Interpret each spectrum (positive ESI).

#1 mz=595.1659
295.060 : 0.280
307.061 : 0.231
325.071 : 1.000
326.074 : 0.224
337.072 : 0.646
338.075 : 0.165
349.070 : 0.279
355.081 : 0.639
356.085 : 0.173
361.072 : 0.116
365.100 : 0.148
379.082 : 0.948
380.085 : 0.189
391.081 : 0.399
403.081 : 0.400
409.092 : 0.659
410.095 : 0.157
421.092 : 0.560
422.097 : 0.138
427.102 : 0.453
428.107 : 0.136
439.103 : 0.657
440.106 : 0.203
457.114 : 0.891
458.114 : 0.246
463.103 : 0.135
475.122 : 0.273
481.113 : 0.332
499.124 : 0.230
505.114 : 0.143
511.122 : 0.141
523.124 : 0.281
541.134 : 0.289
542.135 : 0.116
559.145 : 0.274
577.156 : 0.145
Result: [M+H]+, C27H30O15, O=c1cc(-c2ccc(O)cc2)oc2c(C3OC(CO)C(O)C(O)C3O)c(O)c(C3OC(CO)C(O)C(O)C3O)c(O)c12, Vicenin 2 [level 2] The isomer 5,7-dihydroxy-3-(4-hydroxyphenyl)-6,8-bis[3,4,5-trihydroxy-6-(hydroxymethyl)oxan-2-yl]chromen-4-one (O=c1c(-c2ccc(O)cc2)coc2c(C3OC(CO)C(O)C(O)C3O)c(O)c(C3OC(CO)C(O)C(O)C3O)c(O)c12) fits about as well. Belongs to Flavonoids. It comes off at 3.3 min.
Peak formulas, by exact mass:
- m/z 295.060 C17H11O5+
- m/z 307.061 C18H11O5+
- m/z 325.071 C18H13O6+
- m/z 337.072 C19H13O6+
- m/z 355.081 C19H15O7+
- m/z 427.102 C22H19O9+ (loss of C5H12O6)
- m/z 457.114 C23H21O10+ (loss of C4H10O5)
- m/z 463.103 C25H19O9+ (loss of C2H12O6)
- m/z 475.122 C23H23O11+ (loss of C4H8O4)
- m/z 481.113 C25H21O10+ (loss of C2H10O5)
- m/z 499.124 C25H23O11+ (loss of C2H8O4)
- m/z 511.122 C26H23O11+ (loss of CH8O4)
- m/z 523.124 C27H23O11+ (loss of H8O4)
- m/z 541.134 C27H25O12+ (loss of 3 H2O)
- m/z 559.145 C27H27O13+ (loss of 2 H2O)
- m/z 577.156 C27H29O14+ (loss of H2O)

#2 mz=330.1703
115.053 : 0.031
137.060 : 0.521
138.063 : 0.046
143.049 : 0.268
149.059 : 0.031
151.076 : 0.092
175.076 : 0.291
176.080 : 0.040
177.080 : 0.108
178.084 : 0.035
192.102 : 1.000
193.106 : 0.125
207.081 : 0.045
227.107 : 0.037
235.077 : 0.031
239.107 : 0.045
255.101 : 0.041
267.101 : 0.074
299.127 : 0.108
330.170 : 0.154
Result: Neutral formula C19H23NO4 ([M+H]+); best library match Reticuline, SMILES COc1ccc(CC2c3cc(O)c(OC)cc3CCN2C)cc1O. (Isoquinolines and derivatives). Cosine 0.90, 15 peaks. It comes off at 3.4 min.
Peak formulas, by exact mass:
- m/z 115.053 C9H7+
- m/z 137.060 C8H9O2+ (piece *Cc1ccc(OC)c(O)c1)
- m/z 143.049 C10H7O+ (loss of C9H17NO3)
- m/z 149.059 C9H9O2+ (loss of C10H15NO2)
- m/z 151.076 C9H11O2+ (loss of C10H13NO2)
- m/z 175.076 C11H11O2+ (loss of C8H13NO2)
- m/z 192.102 C11H14NO2+ (piece *C1c2cc(O)c(OC)cc2CCN1C)
- m/z 227.107 C15H15O2+ (loss of C4H9NO2)
- m/z 239.107 C16H15O2+ (loss of C3H9NO2)
- m/z 255.101 C16H15O3+ (loss of C3H9NO)
- m/z 267.101 C17H15O3+ (loss of C2H9NO)
- m/z 299.127 C18H19O4+ (loss of CH5N)
- m/z 330.170 precursor

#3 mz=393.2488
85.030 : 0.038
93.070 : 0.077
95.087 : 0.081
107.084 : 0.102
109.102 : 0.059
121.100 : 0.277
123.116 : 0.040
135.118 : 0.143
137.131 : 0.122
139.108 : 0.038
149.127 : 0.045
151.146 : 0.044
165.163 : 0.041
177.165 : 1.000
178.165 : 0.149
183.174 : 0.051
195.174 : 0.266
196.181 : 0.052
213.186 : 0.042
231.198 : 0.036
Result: Level 2: C19H36O8 | [M+H]+ | CC(O)CCC1C(COC2OC(CO)C(O)C(O)C2O)CC(O)CC1(C)C Stereochemistry is not determined. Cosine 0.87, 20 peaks. It comes off at 3.5 min.
Peak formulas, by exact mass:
- m/z 93.070 C7H9+
- m/z 109.102 C8H13+
- m/z 123.116 C9H15+
- m/z 135.118 C10H15+
- m/z 165.163 C12H21+
- m/z 177.165 C13H21+
- m/z 183.174 C12H23O+
- m/z 195.174 C13H23O+ (loss of C6H14O7)

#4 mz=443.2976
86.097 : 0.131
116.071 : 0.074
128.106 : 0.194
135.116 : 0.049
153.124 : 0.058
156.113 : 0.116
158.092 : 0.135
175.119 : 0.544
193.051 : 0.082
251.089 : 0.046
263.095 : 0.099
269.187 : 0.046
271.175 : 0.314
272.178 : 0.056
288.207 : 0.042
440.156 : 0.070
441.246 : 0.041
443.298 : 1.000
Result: C20H39N6O5+; most likely C20H38N6O5 as [M+H]+. No structure assigned. Likely class: Polypeptides. Confidence 0.97. It comes off at 3.5 min.
Ranked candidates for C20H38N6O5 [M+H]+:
- Leupeptin acid, CC(=O)NC(CC(C)C)C(=O)NC(CC(C)C)C(=O)NC(CCCN=C(N)N)C(=O)O (0.19)
- CCC(C)C(NC(C)=O)C(=O)NC(CC(C)C)C(=O)NC(CCCN=C(N)N)C(=O)O (in silico) (0.07)
- not listed (0.74)
Peak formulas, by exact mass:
- m/z 86.097 C5H12N+
- m/z 116.071 C5H10NO2+
- m/z 128.106 C7H14NO+
- m/z 135.116 C10H15+
- m/z 156.113 C7H14N3O+
- m/z 158.092 C6H12N3O2+
- m/z 175.119 C6H15N4O2+
- m/z 269.187 C14H25N2O3+ (loss of C6H14N4O2)
- m/z 288.207 C17H26N3O+ (loss of C3H13N3O4)
- m/z 443.298 precursor

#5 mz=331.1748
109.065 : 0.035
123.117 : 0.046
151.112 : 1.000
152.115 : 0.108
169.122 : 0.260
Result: C16H27O7+; most likely C16H26O7 as [M+H]+. No structure assigned. Confidence 0.92. It comes off at 3.6 min.
Ranked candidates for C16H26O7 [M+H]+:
- Schizonepetoside D, C=C(COC1OC(CO)C(O)C(O)C1O)C1CCC(C)CC1=O (0.10)
- Picrocrocin, CC1=C(C=O)C(C)(C)CC(OC2OC(CO)C(O)C(O)C2O)C1 (0.05)
- not listed (0.85)
Peak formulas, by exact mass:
- m/z 123.117 C9H15+
- m/z 151.112 C10H15O+ (loss of C6H12O6)
- m/z 169.122 C10H17O2+ (loss of C6H10O5)

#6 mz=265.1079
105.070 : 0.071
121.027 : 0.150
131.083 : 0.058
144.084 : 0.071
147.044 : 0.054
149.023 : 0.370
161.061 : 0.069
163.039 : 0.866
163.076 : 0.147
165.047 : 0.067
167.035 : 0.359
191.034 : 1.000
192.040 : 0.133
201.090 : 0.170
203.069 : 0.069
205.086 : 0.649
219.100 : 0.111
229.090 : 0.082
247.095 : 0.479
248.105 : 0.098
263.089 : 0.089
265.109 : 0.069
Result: C14H17O5+; most likely C14H16O5 as [M+H]+. No structure assigned. Likely class: Benzopyrans. Confidence 0.96. It comes off at 3.7 min.
Peak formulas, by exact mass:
- m/z 105.070 C8H9+ (loss of C6H8O5)
- m/z 147.044 C9H7O2+ (loss of C5H10O3)
- m/z 149.023 C8H5O3+ (loss of C6H12O2)
- m/z 163.039 C9H7O3+ (loss of C5H10O2)
- m/z 163.076 C10H11O2+ (loss of C4H6O3)
- m/z 167.035 C8H7O4+ (loss of C6H10O)
- m/z 191.034 C10H7O4+ (loss of C4H10O)
- m/z 201.090 C13H13O2+ (loss of CH2O2 + H2O)
- m/z 205.086 C12H13O3+ (loss of C2H4O2)
- m/z 265.109 precursor

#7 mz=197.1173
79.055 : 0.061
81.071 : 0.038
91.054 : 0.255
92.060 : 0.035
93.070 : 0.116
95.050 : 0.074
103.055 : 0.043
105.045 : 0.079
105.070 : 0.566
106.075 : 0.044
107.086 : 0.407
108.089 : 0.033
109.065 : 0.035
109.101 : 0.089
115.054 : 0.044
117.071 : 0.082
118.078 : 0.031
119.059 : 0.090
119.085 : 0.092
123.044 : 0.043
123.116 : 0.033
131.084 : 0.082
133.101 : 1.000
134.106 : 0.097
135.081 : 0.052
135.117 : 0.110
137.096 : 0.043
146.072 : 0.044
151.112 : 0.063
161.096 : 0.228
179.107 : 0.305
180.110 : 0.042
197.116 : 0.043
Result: Loliolide, C11H16O3, [M+H]+, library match (level 2). SMILES CC1(C)CC(O)CC2(C)OC(=O)C=C12. It comes off at 3.7 min.
Peak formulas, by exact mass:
- m/z 79.055 C6H7+ (loss of C5H10O3)
- m/z 91.054 C7H7+ (loss of C4H10O3)
- m/z 93.070 C7H9+ (loss of C4H8O3)
- m/z 95.050 C6H7O+ (loss of C5H10O2)
- m/z 103.055 C8H7+ (loss of C3H10O3)
- m/z 105.070 C8H9+ (loss of C3H8O3)
- m/z 107.086 C8H11+ (loss of C3H6O3)
- m/z 109.065 C7H9O+ (loss of C4H8O2)
- m/z 109.101 C8H13+ (loss of C3H4O3)
- m/z 115.054 C9H7+ (loss of C2H10O3)
- m/z 117.071 C9H9+ (loss of C2H8O3)
- m/z 119.085 C9H11+ (loss of C2H6O3)
- m/z 123.044 C7H7O2+ (loss of C4H10O)
- m/z 123.116 C9H15+ (loss of C2H2O3)
- m/z 133.101 C10H13+ (loss of CH2O2 + H2O)
- m/z 135.081 C9H11O+ (loss of C2H6O2)
- m/z 135.117 C10H15+ (loss of CH2O3)
- m/z 137.096 C9H13O+ (loss of C2H4O2)
- m/z 151.112 C10H15O+ (loss of CH2O2)
- m/z 161.096 C11H13O+ (loss of 2 H2O)
- m/z 179.107 C11H15O2+ (loss of H2O)
- m/z 197.116 precursor

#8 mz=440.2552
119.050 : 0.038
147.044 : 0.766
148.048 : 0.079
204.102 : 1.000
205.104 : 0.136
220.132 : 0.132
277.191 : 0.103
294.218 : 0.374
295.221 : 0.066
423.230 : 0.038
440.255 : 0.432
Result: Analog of Dicoumaroyl Spermidine (O=C(C=Cc1ccc(O)cc1)NCCCCNCCCNC(=O)C=Cc1ccc(O)cc1); mass difference +2.0157, +H2. Formula C25H33N3O4, [M+H]+. Suggests two more hydrogens (a reduced form). The scaffold is a hypothesis. It comes off at 3.7 min.
Peak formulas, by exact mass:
- m/z 119.050 C8H7O+
- m/z 147.044 C9H7O2+
- m/z 204.102 C12H14NO2+
- m/z 277.191 C16H25N2O2+ (loss of C9H9NO2)
- m/z 294.218 C16H28N3O2+ (loss of C9H6O2)
- m/z 423.230 C25H31N2O4+ (loss of NH3)
- m/z 440.255 precursor

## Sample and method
Source given for the study: food metagenome
Instrument: maXis
Preparation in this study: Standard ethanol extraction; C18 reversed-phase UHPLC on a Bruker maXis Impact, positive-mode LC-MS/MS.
Study design: Untargeted metabolomics of diverse complex food samples, including condiments, sauces, spices and sweeteners, extracted with ethanol. The study is a survey of food chemistry with no designed group comparison.
Extract: ethanol
Method: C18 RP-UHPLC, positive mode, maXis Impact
Title: GFOP - Food - Plate10 complex condiments
